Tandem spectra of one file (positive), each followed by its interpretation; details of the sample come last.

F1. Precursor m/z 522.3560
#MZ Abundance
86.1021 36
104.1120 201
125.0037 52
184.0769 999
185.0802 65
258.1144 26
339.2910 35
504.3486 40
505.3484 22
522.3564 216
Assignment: Composition C26H53NO7P+; not identified further. Likely class: Glycerophospholipids. Confidence 1.00. Retention time: 6.8 min.
Peak formulas, by exact mass: 184.0769 C12H10NO+ | 522.3564 precursor

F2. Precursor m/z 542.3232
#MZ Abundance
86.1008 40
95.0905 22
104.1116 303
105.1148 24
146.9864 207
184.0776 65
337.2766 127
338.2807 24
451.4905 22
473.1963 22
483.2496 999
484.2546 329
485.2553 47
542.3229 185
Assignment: Likely formula C26H50NO7P ([M+Na]+, ion C26H50NNaO7P+). Likely class: Glycerophospholipids. Confidence 0.99. Retention time: 6.4 min.
Peak formulas, by exact mass: 146.9864 C4H4O4P+ | 184.0776 C12H10NO+ | 337.2766 C21H37O3+ | 483.2496 C23H41NaO7P+ | 542.3229 precursor

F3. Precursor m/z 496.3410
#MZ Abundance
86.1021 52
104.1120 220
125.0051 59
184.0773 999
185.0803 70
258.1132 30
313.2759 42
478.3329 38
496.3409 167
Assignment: Composition C24H51NO7P+; not identified further. Likely class: Glycerophospholipids. Confidence 0.99. Retention time: 6.6 min.
Peak formulas, by exact mass: 184.0773 C12H10NO+ | 313.2759 C19H37O3+ | 496.3409 precursor

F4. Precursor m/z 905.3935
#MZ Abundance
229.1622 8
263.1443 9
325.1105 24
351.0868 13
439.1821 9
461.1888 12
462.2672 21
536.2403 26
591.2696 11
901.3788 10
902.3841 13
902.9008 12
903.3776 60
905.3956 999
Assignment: Unassigned. Retention time: 4.5 min.

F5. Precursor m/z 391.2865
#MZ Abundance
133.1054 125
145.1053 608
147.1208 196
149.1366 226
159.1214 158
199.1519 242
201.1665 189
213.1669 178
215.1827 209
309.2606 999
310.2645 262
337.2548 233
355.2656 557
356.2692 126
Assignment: 12-Ketolithocholic acid, C24H38O4, [M+H]+, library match (level 2). SMILES CC(CCC(=O)O)C1CCC2C3CCC4CC(O)CCC4(C)C3CC(=O)C12C. (Lipids and lipid-like molecules / Steroids and steroid derivatives). Retention time: 5.8 min.
Peak formulas, by exact mass: 201.1665 C15H21+ | 213.1669 C16H21+ | 215.1827 C16H23+ | 309.2606 C23H33+ | 337.2548 C24H33O+ | 355.2656 C24H35O2+

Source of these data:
Source: Mus musculus
Acquired on: impact
Sample metadata: time: day 0 post-infection; extract: 50% methanol; health: healthy; infection phase: pre; method: LC-MS C18 positive ESI, maXis Impact; material: feces; latitude and longitude as deposited: 32.84 N, 117.26 W; treatment: uninfected control
